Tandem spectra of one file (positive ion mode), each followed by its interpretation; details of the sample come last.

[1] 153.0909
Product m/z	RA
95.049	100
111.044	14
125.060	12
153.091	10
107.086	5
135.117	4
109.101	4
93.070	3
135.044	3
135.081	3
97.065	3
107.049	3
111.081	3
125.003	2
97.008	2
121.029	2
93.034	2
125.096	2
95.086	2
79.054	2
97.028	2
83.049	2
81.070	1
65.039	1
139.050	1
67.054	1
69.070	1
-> Composition C9H13O2+; not identified further. Estimated probability 1.00. RT 8.7 min.
Peaks:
- 153.091: C9H13O2+ (precursor)
- 125.060: C7H9O2+
- 111.044: C6H7O2+
- 107.086: C8H11+
- 95.049: C6H7O+

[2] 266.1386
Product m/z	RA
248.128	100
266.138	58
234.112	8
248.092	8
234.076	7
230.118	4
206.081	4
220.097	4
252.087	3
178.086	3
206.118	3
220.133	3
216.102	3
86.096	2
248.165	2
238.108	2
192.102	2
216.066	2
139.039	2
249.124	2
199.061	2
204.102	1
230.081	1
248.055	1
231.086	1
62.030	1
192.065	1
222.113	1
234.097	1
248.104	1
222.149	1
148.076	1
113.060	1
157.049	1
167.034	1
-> Composition C14H20NO4+; not identified further. Estimated probability 1.00. RT 8.7 min.
Peaks:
- 266.138: C14H20NO4+ (precursor)
- 248.128: C14H18NO3+
- 234.112: C13H16NO3+
- 230.118: C14H16NO2+
- 206.081: C11H12NO3+

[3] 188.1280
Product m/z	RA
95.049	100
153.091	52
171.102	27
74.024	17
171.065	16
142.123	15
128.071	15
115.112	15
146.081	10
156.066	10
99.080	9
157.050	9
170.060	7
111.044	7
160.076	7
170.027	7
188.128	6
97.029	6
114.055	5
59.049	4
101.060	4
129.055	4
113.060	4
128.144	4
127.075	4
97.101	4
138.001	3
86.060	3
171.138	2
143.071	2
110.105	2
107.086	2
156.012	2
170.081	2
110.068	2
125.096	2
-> Composition C9H18NO3+; not identified further. Estimated probability 0.99. RT 8.8 min.
Peaks:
- 188.128: C9H18NO3+ (precursor)
- 171.102: C9H15O3+
- 153.091: C9H13O2+
- 146.081: C6H12NO3+
- 142.123: C8H16NO+
- 129.055: C6H9O3+
- 128.071: C6H10NO2+
- 115.112: C7H15O+
- 114.055: C5H8NO2+
- 111.044: C6H7O2+
- 101.060: C5H9O2+
- 99.080: C6H11O+
- 97.029: C5H5O2+
- 95.049: C6H7O+
- 74.024: C2H4NO2+
- 59.049: C3H7O+

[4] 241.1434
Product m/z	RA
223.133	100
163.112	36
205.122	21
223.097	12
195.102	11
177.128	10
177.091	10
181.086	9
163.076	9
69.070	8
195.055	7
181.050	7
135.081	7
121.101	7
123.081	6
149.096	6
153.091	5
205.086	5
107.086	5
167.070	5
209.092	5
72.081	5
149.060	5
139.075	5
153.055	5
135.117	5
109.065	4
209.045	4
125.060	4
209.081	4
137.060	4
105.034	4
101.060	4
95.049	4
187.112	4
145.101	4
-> Likely formula C13H20O4 ([M+H]+, ion C13H21O4+). Estimated probability 0.92. RT 8.8 min.
Peaks:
- 223.133: C13H19O3+
- 205.122: C13H17O2+
- 195.102: C11H15O3+
- 181.086: C10H13O3+
- 177.128: C12H17O+
- 177.091: C11H13O2+
- 167.070: C9H11O3+
- 163.112: C11H15O+
- 163.076: C10H11O2+
- 153.091: C9H13O2+
- 153.055: C8H9O3+
- 149.096: C10H13O+
- 139.075: C8H11O2+
- 137.060: C8H9O2+
- 135.117: C10H15+
- 135.081: C9H11O+
- 125.060: C7H9O2+
- 123.081: C8H11O+
- 121.101: C9H13+
- 109.065: C7H9O+
- 107.086: C8H11+
- 105.034: C7H5O+
- 69.070: C5H9+

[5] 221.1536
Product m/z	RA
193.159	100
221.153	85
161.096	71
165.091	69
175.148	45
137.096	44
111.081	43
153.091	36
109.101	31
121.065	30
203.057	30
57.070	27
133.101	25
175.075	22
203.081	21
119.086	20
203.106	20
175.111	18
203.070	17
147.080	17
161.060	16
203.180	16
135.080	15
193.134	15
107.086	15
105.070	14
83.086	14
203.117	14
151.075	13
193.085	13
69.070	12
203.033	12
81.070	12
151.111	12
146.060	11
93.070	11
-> Composition C14H21O2+; not identified further. Estimated probability 1.00. RT 8.8 min.
Peaks:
- 221.153: C14H21O2+ (precursor)
- 193.159: C13H21O+
- 175.148: C13H19+
- 175.111: C12H15O+
- 165.091: C10H13O2+
- 161.096: C11H13O+
- 153.091: C9H13O2+
- 151.111: C10H15O+
- 151.075: C9H11O2+
- 147.080: C10H11O+
- 137.096: C9H13O+
- 135.080: C9H11O+
- 133.101: C10H13+
- 121.065: C8H9O+
- 119.086: C9H11+
- 111.081: C7H11O+
- 109.101: C8H13+
- 107.086: C8H11+
- 105.070: C8H9+
- 93.070: C7H9+
- 83.086: C6H11+
- 81.070: C6H9+
- 69.070: C5H9+
- 57.070: C4H9+

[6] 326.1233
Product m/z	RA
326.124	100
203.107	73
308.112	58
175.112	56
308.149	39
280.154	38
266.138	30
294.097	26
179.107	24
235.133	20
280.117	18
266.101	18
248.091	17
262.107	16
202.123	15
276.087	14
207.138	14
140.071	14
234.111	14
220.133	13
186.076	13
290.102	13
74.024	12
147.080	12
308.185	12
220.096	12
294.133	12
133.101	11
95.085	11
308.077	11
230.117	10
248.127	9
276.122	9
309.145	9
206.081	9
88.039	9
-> Composition C15H20NO7+; not identified further. Estimated probability 0.99. RT 8.8 min.
Peaks:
- 326.124: C15H20NO7+ (precursor)
- 308.112: C15H18NO6+
- 294.097: C14H16NO6+
- 290.102: C15H16NO5+
- 276.087: C14H14NO5+
- 262.107: C14H16NO4+
- 235.133: C14H19O3+
- 230.117: C14H16NO2+
- 220.133: C13H18NO2+
- 220.096: C12H14NO3+
- 207.138: C13H19O2+
- 206.081: C11H12NO3+
- 203.107: C13H15O2+
- 202.123: C13H16NO+
- 186.076: C8H12NO4+
- 179.107: C11H15O2+
- 175.112: C12H15O+
- 147.080: C10H11O+
- 140.071: C7H10NO2+
- 133.101: C10H13+
- 95.085: C7H11+
- 88.039: C3H6NO2+
- 74.024: C2H4NO2+

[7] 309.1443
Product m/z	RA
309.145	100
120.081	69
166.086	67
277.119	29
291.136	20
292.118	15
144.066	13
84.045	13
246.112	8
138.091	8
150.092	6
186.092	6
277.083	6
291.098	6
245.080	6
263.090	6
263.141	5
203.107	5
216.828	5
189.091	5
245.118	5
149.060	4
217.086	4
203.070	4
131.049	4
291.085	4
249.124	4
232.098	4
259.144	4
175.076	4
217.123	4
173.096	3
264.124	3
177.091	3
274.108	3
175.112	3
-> Composition C15H21N2O5+; not identified further. Likely class: Carboxylic acids and derivatives. Estimated probability 1.00. RT 8.9 min.
Peaks:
- 309.145: C15H21N2O5+ (precursor)
- 292.118: C15H18NO5+
- 277.119: C14H17N2O4+
- 274.108: C15H16NO4+
- 264.124: C14H18NO4+
- 249.124: C13H17N2O3+
- 246.112: C14H16NO3+
- 245.080: C14H13O4+
- 232.098: C13H14NO3+
- 217.123: C14H17O2+
- 217.086: C13H13O3+
- 203.107: C13H15O2+
- 203.070: C12H11O3+
- 189.091: C12H13O2+
- 186.092: C12H12NO+
- 177.091: C11H13O2+
- 175.112: C12H15O+
- 175.076: C11H11O2+
- 173.096: C12H13O+
- 166.086: C9H12NO2+
- 150.092: C9H12NO+
- 149.060: C9H9O2+
- 144.066: C6H10NO3+
- 138.091: C8H12NO+
- 131.049: C9H7O+
- 120.081: C8H10N+
- 84.045: C4H6NO+

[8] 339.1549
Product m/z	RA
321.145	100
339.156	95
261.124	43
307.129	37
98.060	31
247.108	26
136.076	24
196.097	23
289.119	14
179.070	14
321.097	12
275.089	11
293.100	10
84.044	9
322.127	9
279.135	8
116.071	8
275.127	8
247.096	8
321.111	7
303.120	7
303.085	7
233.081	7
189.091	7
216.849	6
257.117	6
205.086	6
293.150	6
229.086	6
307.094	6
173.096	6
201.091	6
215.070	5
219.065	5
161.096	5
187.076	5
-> Likely formula C16H22N2O6 ([M+H]+, ion C16H23N2O6+). Likely class: Carboxylic acids and derivatives. Estimated probability 0.86. RT 8.9 min.
Peaks:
- 339.156: C16H23N2O6+ (precursor)
- 321.145: C16H21N2O5+
- 307.129: C15H19N2O5+
- 293.150: C15H21N2O4+
- 289.119: C15H17N2O4+
- 261.124: C14H17N2O3+
- 247.108: C13H15N2O3+
- 247.096: C14H15O4+
- 233.081: C13H13O4+
- 229.086: C14H13O3+
- 219.065: C12H11O4+
- 215.070: C13H11O3+
- 205.086: C12H13O3+
- 201.091: C13H13O2+
- 196.097: C10H14NO3+
- 189.091: C12H13O2+
- 187.076: C12H11O2+
- 179.070: C10H11O3+
- 173.096: C12H13O+
- 161.096: C11H13O+
- 136.076: C8H10NO+
- 116.071: C5H10NO2+
- 98.060: C5H8NO+
- 84.044: C4H6NO+

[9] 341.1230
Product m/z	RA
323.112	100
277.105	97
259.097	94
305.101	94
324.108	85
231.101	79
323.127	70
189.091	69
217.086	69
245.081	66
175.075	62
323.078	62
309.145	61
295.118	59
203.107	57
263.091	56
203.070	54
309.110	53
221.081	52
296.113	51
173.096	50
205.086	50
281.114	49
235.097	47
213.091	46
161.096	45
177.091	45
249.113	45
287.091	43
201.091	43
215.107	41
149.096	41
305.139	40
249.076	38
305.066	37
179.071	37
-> Likely formula C16H20O8 ([M+H]+, ion C16H21O8+). Estimated probability 0.90. RT 8.9 min.
Peaks:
- 323.112: C16H19O7+
- 295.118: C15H19O6+
- 287.091: C16H15O5+
- 263.091: C14H15O5+
- 259.097: C15H15O4+
- 249.113: C14H17O4+
- 249.076: C13H13O5+
- 245.081: C14H13O4+
- 235.097: C13H15O4+
- 231.101: C14H15O3+
- 221.081: C12H13O4+
- 217.086: C13H13O3+
- 215.107: C14H15O2+
- 213.091: C14H13O2+
- 205.086: C12H13O3+
- 203.107: C13H15O2+
- 203.070: C12H11O3+
- 201.091: C13H13O2+
- 189.091: C12H13O2+
- 179.071: C10H11O3+
- 177.091: C11H13O2+
- 175.075: C11H11O2+
- 173.096: C12H13O+
- 161.096: C11H13O+
- 149.096: C10H13O+

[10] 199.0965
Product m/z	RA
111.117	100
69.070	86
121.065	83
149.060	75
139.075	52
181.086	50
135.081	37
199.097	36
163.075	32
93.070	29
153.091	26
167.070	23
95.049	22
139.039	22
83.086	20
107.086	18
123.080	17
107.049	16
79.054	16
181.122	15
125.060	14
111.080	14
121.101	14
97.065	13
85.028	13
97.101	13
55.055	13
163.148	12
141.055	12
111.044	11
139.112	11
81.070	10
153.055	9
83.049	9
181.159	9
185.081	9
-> Composition C10H15O4+; not identified further. Estimated probability 1.00. RT 8.9 min.
Peaks:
- 199.097: C10H15O4+ (precursor)
- 185.081: C9H13O4+
- 181.086: C10H13O3+
- 167.070: C9H11O3+
- 163.075: C10H11O2+
- 153.091: C9H13O2+
- 153.055: C8H9O3+
- 149.060: C9H9O2+
- 141.055: C7H9O3+
- 139.075: C8H11O2+
- 139.039: C7H7O3+
- 135.081: C9H11O+
- 125.060: C7H9O2+
- 123.080: C8H11O+
- 121.101: C9H13+
- 121.065: C8H9O+
- 111.117: C8H15+
- 111.080: C7H11O+
- 111.044: C6H7O2+
- 107.086: C8H11+
- 107.049: C7H7O+
- 97.101: C7H13+
- 97.065: C6H9O+
- 95.049: C6H7O+
- 93.070: C7H9+
- 85.028: C4H5O2+
- 83.086: C6H11+
- 83.049: C5H7O+
- 81.070: C6H9+
- 79.054: C6H7+
- 69.070: C5H9+
- 55.055: C4H7+

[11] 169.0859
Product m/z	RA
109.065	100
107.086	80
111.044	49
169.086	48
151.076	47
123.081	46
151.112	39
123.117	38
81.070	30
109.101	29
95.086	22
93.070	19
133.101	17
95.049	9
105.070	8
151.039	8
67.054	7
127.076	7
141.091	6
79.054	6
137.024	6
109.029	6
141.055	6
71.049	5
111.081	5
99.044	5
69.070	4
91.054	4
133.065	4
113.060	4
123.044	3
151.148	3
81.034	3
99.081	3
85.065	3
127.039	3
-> Composition C9H13O3+; not identified further. Estimated probability 0.99. RT 8.9 min.
Peaks:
- 169.086: C9H13O3+ (precursor)
- 151.076: C9H11O2+
- 141.091: C8H13O2+
- 141.055: C7H9O3+
- 127.076: C7H11O2+
- 123.081: C8H11O+
- 111.081: C7H11O+
- 111.044: C6H7O2+
- 109.065: C7H9O+
- 109.029: C6H5O2+
- 107.086: C8H11+
- 105.070: C8H9+
- 99.044: C5H7O2+
- 95.086: C7H11+
- 95.049: C6H7O+
- 93.070: C7H9+
- 81.070: C6H9+
- 79.054: C6H7+
- 71.049: C4H7O+
- 69.070: C5H9+
- 67.054: C5H7+

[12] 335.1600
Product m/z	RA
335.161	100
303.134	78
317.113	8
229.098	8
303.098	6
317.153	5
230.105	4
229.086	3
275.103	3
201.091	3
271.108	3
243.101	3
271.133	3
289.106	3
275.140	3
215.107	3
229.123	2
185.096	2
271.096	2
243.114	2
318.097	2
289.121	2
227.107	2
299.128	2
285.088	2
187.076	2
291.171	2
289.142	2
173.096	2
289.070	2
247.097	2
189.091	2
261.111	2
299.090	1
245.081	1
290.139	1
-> Ion formula probably C17H23N2O5+. Estimated probability 0.73. RT 8.9 min.
Peaks:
- 335.161: C17H23N2O5+ (precursor)
- 303.134: C16H19N2O4+
- 275.103: C14H15N2O4+
- 229.098: C13H13N2O2+
- 229.086: C14H13O3+

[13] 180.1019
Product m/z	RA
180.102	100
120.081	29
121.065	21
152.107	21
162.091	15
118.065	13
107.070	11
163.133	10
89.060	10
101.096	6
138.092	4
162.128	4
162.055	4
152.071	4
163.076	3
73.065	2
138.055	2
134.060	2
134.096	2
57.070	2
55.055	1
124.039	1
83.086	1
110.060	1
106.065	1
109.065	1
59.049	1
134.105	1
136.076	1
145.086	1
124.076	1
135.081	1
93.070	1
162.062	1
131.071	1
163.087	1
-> Likely formula C10H13NO2 ([M+H]+, ion C10H14NO2+). Estimated probability 0.91. RT 9.0 min.
Possible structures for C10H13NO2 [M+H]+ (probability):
- Methyl l-phenylalaninate, COC(=O)C(N)Cc1ccccc1: 14%
- something else: 86%
Peaks:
- 180.102: C10H14NO2+ (precursor)
- 163.076: C10H11O2+
- 162.091: C10H12NO+
- 152.107: C9H14NO+
- 152.071: C8H10NO2+
- 138.092: C8H12NO+
- 138.055: C7H8NO2+
- 134.096: C9H12N+
- 134.060: C8H8NO+
- 124.039: C6H6NO2+
- 121.065: C8H9O+
- 120.081: C8H10N+
- 118.065: C8H8N+
- 110.060: C6H8NO+
- 109.065: C7H9O+
- 106.065: C7H8N+
- 83.086: C6H11+
- 73.065: C4H9O+
- 57.070: C4H9+
- 55.055: C4H7+

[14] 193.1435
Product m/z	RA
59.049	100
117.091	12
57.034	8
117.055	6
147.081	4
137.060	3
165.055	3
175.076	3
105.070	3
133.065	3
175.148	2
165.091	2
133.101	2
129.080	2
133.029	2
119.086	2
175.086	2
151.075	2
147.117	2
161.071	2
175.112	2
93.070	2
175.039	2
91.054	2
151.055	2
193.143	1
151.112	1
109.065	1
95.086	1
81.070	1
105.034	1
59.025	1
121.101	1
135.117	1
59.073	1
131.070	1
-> Likely formula C9H20O4 ([M+H]+, ion C9H21O4+). Likely class: Organooxygen compounds. Estimated probability 0.96. RT 9.0 min.
Possible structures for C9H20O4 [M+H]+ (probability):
- 2-[2-(2-hydroxypropoxy)propoxy]propan-1-ol, CC(O)COC(C)COC(C)CO: 22%
- 3-[3-(3-hydroxypropoxy)propoxy]propan-1-ol, OCCCOCCCOCCCO: 7%
- something else: 71%
Peaks:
- 193.143: C9H21O4+ (precursor)
- 117.091: C6H13O2+
- 59.049: C3H7O+
- 57.034: C3H5O+

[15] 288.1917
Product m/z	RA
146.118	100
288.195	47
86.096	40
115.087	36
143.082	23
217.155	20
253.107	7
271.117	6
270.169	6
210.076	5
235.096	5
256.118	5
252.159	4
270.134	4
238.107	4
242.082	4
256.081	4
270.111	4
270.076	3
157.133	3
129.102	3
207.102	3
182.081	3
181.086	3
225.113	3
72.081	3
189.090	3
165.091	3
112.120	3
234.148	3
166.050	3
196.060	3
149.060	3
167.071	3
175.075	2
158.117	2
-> Likely formula C13H25N3O4 ([M+H]+, ion C13H26N3O4+). Likely class: Polypeptides. Estimated probability 0.95. RT 9.0 min.
Possible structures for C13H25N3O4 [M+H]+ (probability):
- COC(=O)C(CC(C)C)NC(=O)C(C)NC(=O)C(C)N (in silico): 12%
- CCC(C)C(NC(=O)C(C)NC(=O)C(C)N)C(=O)OC (in silico): 4%
- something else: 84%
Peaks:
- 288.195: C13H26N3O4+ (precursor)
- 217.155: C10H21N2O3+
- 146.118: C7H16NO2+
- 143.082: C6H11N2O2+
- 115.087: C5H11N2O+
- 86.096: C5H12N+

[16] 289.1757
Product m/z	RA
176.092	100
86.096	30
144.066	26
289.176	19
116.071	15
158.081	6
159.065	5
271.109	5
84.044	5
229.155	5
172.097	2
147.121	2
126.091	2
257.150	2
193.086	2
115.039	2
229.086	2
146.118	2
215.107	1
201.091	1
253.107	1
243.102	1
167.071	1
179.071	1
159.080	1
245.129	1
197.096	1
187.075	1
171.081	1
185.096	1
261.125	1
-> Likely formula C13H24N2O5 ([M+H]+, ion C13H25N2O5+). Likely class: Carboxylic acids and derivatives. Estimated probability 0.99. RT 9.0 min.
Peaks:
- 289.176: C13H25N2O5+ (precursor)
- 229.155: C11H21N2O3+
- 176.092: C7H14NO4+
- 159.065: C7H11O4+
- 158.081: C7H12NO3+
- 144.066: C6H10NO3+
- 116.071: C5H10NO2+
- 86.096: C5H12N+
- 84.044: C4H6NO+

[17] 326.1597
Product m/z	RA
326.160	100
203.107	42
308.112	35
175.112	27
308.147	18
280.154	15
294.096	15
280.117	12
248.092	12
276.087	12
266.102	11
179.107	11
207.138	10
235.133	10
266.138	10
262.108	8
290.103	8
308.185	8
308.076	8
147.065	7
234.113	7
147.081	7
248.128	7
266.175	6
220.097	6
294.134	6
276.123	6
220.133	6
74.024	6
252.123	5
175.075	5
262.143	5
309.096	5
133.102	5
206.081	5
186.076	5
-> Likely formula C16H23NO6 ([M+H]+, ion C16H24NO6+). Likely class: Carboxylic acids and derivatives. Estimated probability 0.91. RT 9.0 min.
Peaks:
- 326.160: C16H24NO6+ (precursor)
- 294.134: C15H20NO5+
- 280.154: C15H22NO4+
- 280.117: C14H18NO5+
- 276.123: C15H18NO4+
- 266.138: C14H20NO4+
- 266.102: C13H16NO5+
- 262.143: C15H20NO3+
- 262.108: C14H16NO4+
- 252.123: C13H18NO4+
- 248.128: C14H18NO3+
- 248.092: C13H14NO4+
- 235.133: C14H19O3+
- 234.113: C13H16NO3+
- 220.133: C13H18NO2+
- 220.097: C12H14NO3+
- 207.138: C13H19O2+
- 206.081: C11H12NO3+
- 203.107: C13H15O2+
- 186.076: C8H12NO4+
- 179.107: C11H15O2+
- 175.112: C12H15O+
- 175.075: C11H11O2+
- 147.081: C10H11O+
- 147.065: C6H11O4+
- 133.102: C10H13+
- 74.024: C2H4NO2+

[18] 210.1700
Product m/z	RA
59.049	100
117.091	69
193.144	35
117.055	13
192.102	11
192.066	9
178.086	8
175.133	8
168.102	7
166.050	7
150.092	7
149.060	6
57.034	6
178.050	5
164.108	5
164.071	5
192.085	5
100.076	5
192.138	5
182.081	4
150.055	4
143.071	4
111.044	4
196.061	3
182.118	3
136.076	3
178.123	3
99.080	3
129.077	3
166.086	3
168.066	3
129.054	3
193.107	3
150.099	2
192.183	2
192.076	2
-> Likely formula C9H20O4 ([M+NH4]+, ion C9H24NO4+). Likely class: Organooxygen compounds. Estimated probability 0.98. RT 9.0 min.
Peaks:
- 193.144: C9H21O4+
- 175.133: C9H19O3+
- 117.091: C6H13O2+
- 59.049: C3H7O+
- 57.034: C3H5O+

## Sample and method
Listed for the study as a whole: Synechococcus, environmental samples
Mass spectrometer: Q Exactive HF
Study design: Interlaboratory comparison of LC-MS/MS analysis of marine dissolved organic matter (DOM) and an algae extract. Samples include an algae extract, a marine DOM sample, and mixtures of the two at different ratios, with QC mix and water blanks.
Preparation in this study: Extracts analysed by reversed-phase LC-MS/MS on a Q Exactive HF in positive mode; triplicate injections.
Method: positive mode LC-MS/MS, Q Exactive HF
Data set: DOM Interlab-LCMS 2021 - Lab24
